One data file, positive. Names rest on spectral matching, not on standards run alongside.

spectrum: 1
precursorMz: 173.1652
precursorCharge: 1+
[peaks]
74.097 <1.000> [C4H12N+ (C5H9NO lost)]
173.165 <0.448> [C9H21N2O+ (precursor)]
100.112 <0.134> [C6H14N+ (C3H7NO lost)]
57.070 <0.120> [C4H9+]
128.144 <0.090> [C8H18N+ (CH3NO lost)]
97.065 <0.047>
132.904 <0.040>
128.108 <0.035>
109.101 <0.028>
Interpretation: Ion C9H21N2O+, likely [M+H]+ of C9H20N2O; structure open. RT = 3.6 min

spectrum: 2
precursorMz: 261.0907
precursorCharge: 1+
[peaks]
181.098 <1.000> [C9H13N2O2+ (CH4O2S lost)]
70.065 <0.684> [C4H8N+]
261.090 <0.619> [C10H17N2O4S+ (precursor)]
233.095 <0.183>
136.043 <0.109> [C4H10NO2S+]
56.050 <0.075> [C3H6N+]
143.118 <0.066> [C7H15N2O+]
86.096 <0.048> [C5H12N+]
182.101 <0.045>
163.087 <0.043> [C9H11N2O+ (CH6O3S lost)]
Interpretation: Ion C10H17N2O4S+, likely [M+H]+ of C10H16N2O4S; structure open. RT = 0.6 min.
Structure candidates for C10H16N2O4S [M+H]+, most likely first: CS(=O)(=O)CCC1NC(=O)C2CCCN2C1=O (in silico), p=20% | other, p=80%

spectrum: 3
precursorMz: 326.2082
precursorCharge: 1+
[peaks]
183.150 <1.000> [C10H19N2O+]
70.066 <0.934> [C4H8N+]
116.071 <0.286> [C5H10NO2+]
211.145 <0.188> [C11H19N2O2+]
86.060 <0.087> [C4H8NO+]
86.097 <0.082> [C5H12N+]
229.155 <0.070> [C11H21N2O3+ (C5H7NO lost)]
184.153 <0.066>
169.133 <0.037>
129.102 <0.028>
Interpretation: Ion C16H28N3O4+, likely [M+H]+ of C16H27N3O4; structure open. RT = 2.0 min.
Structure candidates for C16H27N3O4 [M+H]+, most likely first: Pro-Leu-Pro, CC(C)CC(NC(=O)C1CCCN1)C(=O)N1CCCC1C(=O)O, p=21% | Pro-Ile-Pro, CCC(C)C(NC(=O)C1CCCN1)C(=O)N1CCCC1C(=O)O, p=18% | other, p=61%

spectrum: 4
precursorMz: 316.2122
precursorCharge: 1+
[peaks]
149.060 <1.000> [C9H9O2+]
150.063 <0.441>
212.201 <0.402> [C13H26NO+]
128.144 <0.317>
245.153 <0.300> [C16H21O2+ (H9NO3 lost)]
235.169 <0.229> [C15H23O2+ (CH7NO3 lost)]
109.101 <0.213> [C8H13+]
281.175 <0.195> [C16H25O4+ (H2O + NH3 lost)]
137.097 <0.192> [C9H13O+]
263.164 <0.187> [C16H23O3+ (2 H2O + NH3 lost)]
Interpretation: Composition C16H30NO5+; not identified further. RT = 3.9 min

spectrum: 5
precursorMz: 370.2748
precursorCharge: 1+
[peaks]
297.185 <1.000> [C20H25O2+ (C4H11N lost)]
86.097 <0.455> [C5H12N+]
126.128 <0.430> [C8H16N+]
370.275 <0.344> [C24H36NO2+ (precursor)]
128.144 <0.320> [C8H18N+]
253.159 <0.276> [C18H21O+]
279.175 <0.134>
352.264 <0.098> [C24H34NO+ (H2O lost)]
298.189 <0.092>
213.128 <0.090> [C15H17O+]
Interpretation: Best ion formula, uncertain: C24H36NO2+. RT = 4.4 min

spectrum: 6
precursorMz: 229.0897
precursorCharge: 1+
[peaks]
109.065 <1.000> [C7H9O+]
229.090 <0.864> [C11H17O3S+ (precursor)]
151.076 <0.594> [C9H11O2+ (C2H6OS lost)]
166.099 <0.469> [C10H14O2+•]
169.086 <0.304> [C9H13O3+ (C2H4S lost)]
123.081 <0.294> [C8H11O+]
187.042 <0.238> [C8H11O3S+ (C3H6 lost)]
151.112 <0.220> [C10H15O+ (CH2O2S lost)]
212.087 <0.194> [C11H16O2S+•]
147.117 <0.184> [C11H15+ (H2O3S lost)]
Interpretation: Ion C11H17O3S+, likely [M+H]+ of C11H16O3S; structure open. RT = 2.9 min

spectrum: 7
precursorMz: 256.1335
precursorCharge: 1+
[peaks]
256.133 <1.000> [C16H18NO2+ (precursor)]
137.097 <0.112> [C9H13O+]
214.123 <0.087> [C14H16NO+ (C2H2O lost)]
214.085 <0.086>
228.138 <0.057> [C15H18NO+ (CO lost)]
238.123 <0.050> [C16H16NO+ (H2O lost)]
149.060 <0.048> [C9H9O2+]
121.101 <0.046> [C9H13+]
123.081 <0.046> [C8H11O+]
89.060 <0.043>
Interpretation: Composition C16H18NO2+; not identified further. RT = 5.4 min

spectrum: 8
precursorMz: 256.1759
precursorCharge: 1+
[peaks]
89.060 <1.000> [C4H9O2+]
133.086 <0.663> [C6H13O3+]
72.081 <0.234>
239.149 <0.203> [C10H23O6+ (NH3 lost)]
149.060 <0.135>
70.066 <0.129>
157.061 <0.098>
151.097 <0.056> [C6H15O4+]
177.112 <0.056> [C8H17O4+ (C2H9NO2 lost)]
105.034 <0.047> [C7H5O+]
Interpretation: Composition C10H26NO6+; not identified further. RT = 1.0 min

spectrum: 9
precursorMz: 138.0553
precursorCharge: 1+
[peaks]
96.044 <1.000> [C5H6NO+ (C2H2O lost)]
138.055 <0.120> [C7H8NO2+ (precursor)]
120.044 <0.056> [C7H6NO+ (H2O lost)]
110.060 <0.034>
82.065 <0.033>
97.048 <0.028>
68.050 <0.022>
109.076 <0.021>
94.065 <0.020>
Interpretation: Composition C7H8NO2+; not identified further. RT = 0.6 min

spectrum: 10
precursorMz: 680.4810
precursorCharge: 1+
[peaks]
495.267 <1.000> [C30H40O4P+]
439.203 <0.293> [C26H32O4P+]
496.270 <0.211>
551.329 <0.174> [C34H48O4P+]
57.070 <0.106> [C4H9+]
495.201 <0.095>
440.204 <0.073>
383.139 <0.066>
278.848 <0.058>
394.114 <0.055>
Interpretation: Composition C42H67NO4P+; not identified further. Another ion of the same compound would help confirm this. RT = 9.6 min

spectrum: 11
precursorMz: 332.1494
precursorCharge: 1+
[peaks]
149.060 <1.000> [C9H9O2+]
91.054 <0.122> [C7H7+]
240.269 <0.111>
150.064 <0.059>
105.034 <0.052> [C7H5O+]
58.066 <0.048>
Interpretation: Ion C18H22NO5+, likely [M+NH4]+ of C18H18O5; structure open. RT = 6.0 min.
Structure candidates for C18H18O5 [M+NH4]+, most likely first: Diethylene glycol dibenzoate, O=C(OCCOCCOC(=O)c1ccccc1)c1ccccc1, p=32% | 2-phenyl-2-[(2-phenyl-1,3-dioxolan-2-yl)oxy]-1,3-dioxolane, c1ccc(C2(OC3(c4ccccc4)OCCO3)OCCO2)cc1, p=4% | other, p=64%

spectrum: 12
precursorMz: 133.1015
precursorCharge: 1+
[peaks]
133.102 <1.000> [C10H13+ (precursor)]
105.070 <0.430> [C8H9+ (C2H4 lost)]
91.054 <0.113> [C7H7+ (C3H6 lost)]
131.086 <0.064>
Interpretation: Composition C10H13+; not identified further. RT = 3.6 min

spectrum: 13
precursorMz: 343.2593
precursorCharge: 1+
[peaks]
163.076 <1.000> [C10H11O2+]
196.097 <0.742>
105.034 <0.702> [C7H5O+]
170.154 <0.685> [C10H20NO+]
168.102 <0.342> [C9H14NO2+]
214.108 <0.295> [C10H16NO4+]
141.092 <0.122> [C8H13O2+]
122.097 <0.105> [C8H12N+]
164.079 <0.093>
95.086 <0.073> [C7H11+]
Interpretation: Ion C18H35N2O4+, likely [M+NH4]+ of C18H31NO4; structure open. RT = 6.1 min

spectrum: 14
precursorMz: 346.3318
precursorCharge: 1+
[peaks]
346.332 <1.000> [C20H44NO3+ (precursor)]
298.311 <0.458> [C19H40NO+ (CH4O2 lost)]
122.081 <0.122> [C4H12NO3+]
74.060 <0.095> [C3H8NO+]
58.066 <0.056> [C3H8N+]
299.315 <0.047>
88.076 <0.041> [C4H10NO+]
328.320 <0.039>
107.967 <0.038>
118.086 <0.034> [C5H12NO2+]
Interpretation: Composition C20H44NO3+; not identified further. RT = 5.6 min

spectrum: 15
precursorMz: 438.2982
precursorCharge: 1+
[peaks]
266.285 <1.000> [C18H36N+]
284.295 <0.316> [C18H38NO+]
267.287 <0.103>
364.263 <0.045> [C18H39NO4P+ (C3H6O2 lost)]
84.081 <0.039> [C5H10N+]
155.010 <0.035> [C3H8O5P+]
357.150 <0.034>
285.296 <0.034>
420.289 <0.031> [C21H43NO5P+ (H2O lost)]
97.065 <0.029>
Interpretation: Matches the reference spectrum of LPE O-16:1: C21H44NO6P, ion [M+H]+. RT = 5.9 min

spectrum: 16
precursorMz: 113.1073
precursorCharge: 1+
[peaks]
71.061 <1.000> [C3H7N2+ (C3H6 lost)]
70.065 <0.709> [C4H8N+ (C2H5N lost)]
96.081 <0.505> [C6H10N+ (NH3 lost)]
95.061 <0.475>
113.107 <0.344> [C6H13N2+ (precursor)]
85.076 <0.296> [C4H9N2+ (C2H4 lost)]
56.050 <0.271> [C3H6N+ (C3H7N lost)]
69.045 <0.241> [C3H5N2+ (C3H8 lost)]
83.061 <0.197> [C4H7N2+ (C2H6 lost)]
68.050 <0.190> [C4H6N+ (C2H7N lost)]
Interpretation: Ion C6H13N2+, likely [M+H]+ of C6H12N2; structure open. RT = 8.4 min

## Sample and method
Source: Homo sapiens
MS platform: Q Exactive
Sample: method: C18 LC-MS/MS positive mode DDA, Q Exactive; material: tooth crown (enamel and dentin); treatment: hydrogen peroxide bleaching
Data set: phase 3 300 human teeth samples
